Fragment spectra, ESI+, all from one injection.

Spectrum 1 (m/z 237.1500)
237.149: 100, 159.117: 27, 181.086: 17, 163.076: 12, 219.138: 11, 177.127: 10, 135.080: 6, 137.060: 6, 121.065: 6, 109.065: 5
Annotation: Ion C14H21O3+, likely [M+H]+ of C14H20O3; structure open. tR 6.2 min.
Assigned peaks: m/z 109.065 C7H9O+; m/z 121.065 C8H9O+; m/z 135.080 C9H11O+; m/z 137.060 C8H9O2+; m/z 159.117 C12H15+ (loss of C2H6O3); m/z 163.076 C10H11O2+ (loss of C4H10O); m/z 177.127 C12H17O+ (loss of C2H4O2); m/z 181.086 C10H13O3+ (loss of C4H8); m/z 219.138 C14H19O2+ (loss of H2O); m/z 237.149 C14H21O3+ precursor

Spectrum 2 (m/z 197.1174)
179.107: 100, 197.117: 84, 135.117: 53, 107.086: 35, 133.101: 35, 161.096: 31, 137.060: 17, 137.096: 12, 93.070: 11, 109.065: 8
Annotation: Putatively Loliolide (C11H16O3, [M+H]+): C1C(O)CC2(C)OC(=O)C=C2C1(C)C. Belongs to Organoheterocyclic compounds / Benzofurans. tR 6.2 min.
Assigned peaks: m/z 93.070 C7H9+; m/z 107.086 C8H11+ (loss of C3H6O3); m/z 109.065 C7H9O+ (loss of C4H8O2); m/z 133.101 C10H13+ (loss of CH2O2 + H2O); m/z 135.117 C10H15+ (loss of CH2O3); m/z 137.060 C8H9O2+ (loss of C3H8O); m/z 137.096 C9H13O+ (loss of C2H4O2); m/z 161.096 C11H13O+ (loss of 2 H2O); m/z 179.107 C11H15O2+ (loss of H2O); m/z 197.117 C11H17O3+ precursor

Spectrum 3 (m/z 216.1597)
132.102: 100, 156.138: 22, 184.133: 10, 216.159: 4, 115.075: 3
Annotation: Ion C11H22NO3+, likely [M+H]+ of C11H21NO3; structure open. Class: Carboxylic acids and derivatives. tR 6.3 min.
Assigned peaks: m/z 132.102 C6H14NO2+ (loss of C5H8O); m/z 156.138 C9H18NO+ (loss of C2H4O2); m/z 184.133 C10H18NO2+ (loss of CH4O); m/z 216.159 C11H22NO3+ precursor

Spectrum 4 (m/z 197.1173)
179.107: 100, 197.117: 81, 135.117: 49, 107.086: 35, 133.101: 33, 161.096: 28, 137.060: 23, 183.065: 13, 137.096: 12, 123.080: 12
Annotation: Level 2: Loliolide | C11H16O3 | [M+H]+ | CC1(C)CC(O)CC2(C)OC(=O)C=C12. tR 6.0 min.
Assigned peaks: m/z 107.086 C8H11+ (loss of C3H6O3); m/z 123.080 C8H11O+ (loss of C3H6O2); m/z 133.101 C10H13+ (loss of CH2O2 + H2O); m/z 135.117 C10H15+ (loss of CH2O3); m/z 137.060 C8H9O2+ (loss of C3H8O); m/z 137.096 C9H13O+ (loss of C2H4O2); m/z 161.096 C11H13O+ (loss of 2 H2O); m/z 179.107 C11H15O2+ (loss of H2O); m/z 197.117 C11H17O3+ precursor

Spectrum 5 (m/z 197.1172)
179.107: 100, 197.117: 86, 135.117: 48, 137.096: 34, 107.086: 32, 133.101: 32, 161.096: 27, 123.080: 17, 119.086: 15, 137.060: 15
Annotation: C11H16O3, seen as [M+H]+. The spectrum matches Loliolide, CC1(C)CC(O)CC2(C)OC(=O)C=C12 (MSI level 2). Class: Benzofurans. tR 6.1 min.
Assigned peaks: m/z 107.086 C8H11+ (loss of C3H6O3); m/z 119.086 C9H11+ (loss of C2H6O3); m/z 123.080 C8H11O+ (loss of C3H6O2); m/z 133.101 C10H13+ (loss of CH2O2 + H2O); m/z 135.117 C10H15+ (loss of CH2O3); m/z 137.060 C8H9O2+ (loss of C3H8O); m/z 137.096 C9H13O+ (loss of C2H4O2); m/z 161.096 C11H13O+ (loss of 2 H2O); m/z 179.107 C11H15O2+ (loss of H2O); m/z 197.117 C11H17O3+ precursor

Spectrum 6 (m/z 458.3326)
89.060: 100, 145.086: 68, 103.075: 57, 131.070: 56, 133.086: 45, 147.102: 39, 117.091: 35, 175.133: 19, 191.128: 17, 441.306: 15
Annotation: Ion C21H48NO9+, likely [M+NH4]+ of C21H44O9; structure open. Class: Organooxygen compounds. tR 6.0 min.
Assigned peaks: m/z 89.060 C4H9O2+; m/z 103.075 C5H11O2+; m/z 117.091 C6H13O2+; m/z 131.070 C6H11O3+; m/z 133.086 C6H13O3+; m/z 145.086 C7H13O3+; m/z 147.102 C7H15O3+; m/z 175.133 C9H19O3+; m/z 191.128 C9H19O4+; m/z 441.306 C21H45O9+ (loss of NH3)

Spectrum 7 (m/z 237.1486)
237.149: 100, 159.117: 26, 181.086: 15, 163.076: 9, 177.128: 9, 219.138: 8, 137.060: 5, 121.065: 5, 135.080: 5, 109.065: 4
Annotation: Composition C14H21O3+; not identified further. tR 6.4 min.
Assigned peaks: m/z 109.065 C7H9O+; m/z 121.065 C8H9O+; m/z 135.080 C9H11O+; m/z 137.060 C8H9O2+; m/z 159.117 C12H15+ (loss of C2H6O3); m/z 163.076 C10H11O2+ (loss of C4H10O); m/z 177.128 C12H17O+ (loss of C2H4O2); m/z 181.086 C10H13O3+ (loss of C4H8); m/z 219.138 C14H19O2+ (loss of H2O); m/z 237.149 C14H21O3+ precursor

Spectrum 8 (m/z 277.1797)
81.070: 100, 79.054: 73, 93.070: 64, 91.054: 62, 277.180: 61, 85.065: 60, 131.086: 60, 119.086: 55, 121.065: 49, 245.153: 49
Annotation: Composition C17H25O3+; not identified further. tR 6.5 min.
Assigned peaks: m/z 79.054 C6H7+; m/z 81.070 C6H9+; m/z 85.065 C5H9O+; m/z 91.054 C7H7+; m/z 93.070 C7H9+; m/z 119.086 C9H11+; m/z 121.065 C8H9O+; m/z 131.086 C10H11+; m/z 245.153 C16H21O2+ (loss of CH4O); m/z 277.180 C17H25O3+ precursor

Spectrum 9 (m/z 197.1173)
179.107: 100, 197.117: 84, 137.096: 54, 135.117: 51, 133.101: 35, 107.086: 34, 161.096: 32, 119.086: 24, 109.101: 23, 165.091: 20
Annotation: Putatively Loliolide (C11H16O3, [M+H]+): C12(C)CC(O)CC(C)(C)C1=CC(=O)O2. Class: Organoheterocyclic compounds / Benzofurans. tR 6.5 min.
Assigned peaks: m/z 107.086 C8H11+ (loss of C3H6O3); m/z 109.101 C8H13+ (loss of C3H4O3); m/z 119.086 C9H11+ (loss of C2H6O3); m/z 133.101 C10H13+ (loss of CH2O2 + H2O); m/z 135.117 C10H15+ (loss of CH2O3); m/z 137.096 C9H13O+ (loss of C2H4O2); m/z 161.096 C11H13O+ (loss of 2 H2O); m/z 179.107 C11H15O2+ (loss of H2O); m/z 197.117 C11H17O3+ precursor

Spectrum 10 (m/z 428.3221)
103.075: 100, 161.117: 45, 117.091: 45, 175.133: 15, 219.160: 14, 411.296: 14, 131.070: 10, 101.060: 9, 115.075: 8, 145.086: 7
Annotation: Ion C20H46NO8+, likely [M+NH4]+ of C20H42O8; structure open. Class: Glycerolipids. tR 6.4 min.
Assigned peaks: m/z 101.060 C5H9O2+; m/z 103.075 C5H11O2+; m/z 115.075 C6H11O2+; m/z 117.091 C6H13O2+; m/z 131.070 C6H11O3+; m/z 145.086 C7H13O3+; m/z 161.117 C8H17O3+; m/z 175.133 C9H19O3+; m/z 219.160 C11H23O4+; m/z 411.296 C20H43O8+ (loss of NH3)

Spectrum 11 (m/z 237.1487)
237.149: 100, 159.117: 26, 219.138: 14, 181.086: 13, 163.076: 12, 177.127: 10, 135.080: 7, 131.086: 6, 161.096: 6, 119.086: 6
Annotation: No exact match. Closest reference: Zerumbone epoxide, CC1=CCCC2(C)OC2CC(C)(C)C=CC1=O ([M+H]+ 235.1693), shifted by +1.9793 (+O -CH2). Ion C14H21O3+, neutral C14H20O3. Treat the relationship as a lead only. tR 6.3 min.
Assigned peaks: m/z 119.086 C9H11+; m/z 131.086 C10H11+; m/z 135.080 C9H11O+; m/z 159.117 C12H15+ (loss of C2H6O3); m/z 161.096 C11H13O+ (loss of C3H8O2); m/z 163.076 C10H11O2+ (loss of C4H10O); m/z 177.127 C12H17O+ (loss of C2H4O2); m/z 181.086 C10H13O3+ (loss of C4H8); m/z 219.138 C14H19O2+ (loss of H2O); m/z 237.149 C14H21O3+ precursor

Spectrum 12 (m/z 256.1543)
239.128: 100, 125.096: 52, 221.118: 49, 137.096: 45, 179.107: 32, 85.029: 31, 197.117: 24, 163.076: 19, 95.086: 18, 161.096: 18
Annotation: Composition C13H22NO4+; not identified further. tR 6.1 min.
Assigned peaks: m/z 85.029 C4H5O2+; m/z 95.086 C7H11+; m/z 125.096 C8H13O+; m/z 137.096 C9H13O+; m/z 161.096 C11H13O+ (loss of C2H9NO3); m/z 163.076 C10H11O2+ (loss of C3H11NO2); m/z 179.107 C11H15O2+ (loss of C2H7NO2); m/z 197.117 C11H17O3+ (loss of C2H5NO); m/z 221.118 C13H17O3+ (loss of H2O + NH3); m/z 239.128 C13H19O4+ (loss of NH3)

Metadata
Organism or sample type: Pseudo-nitzschia delicatissima
Instrument: Q-Exactive
Preparation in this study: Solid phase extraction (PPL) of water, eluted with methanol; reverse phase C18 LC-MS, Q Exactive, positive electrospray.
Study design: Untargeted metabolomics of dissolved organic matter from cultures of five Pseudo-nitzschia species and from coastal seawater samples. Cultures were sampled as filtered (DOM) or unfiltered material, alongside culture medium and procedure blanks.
Sample metadata: extract: unfiltered; material: culture dissolved organic matter
Project: Pseudonitzschia Metabolomes
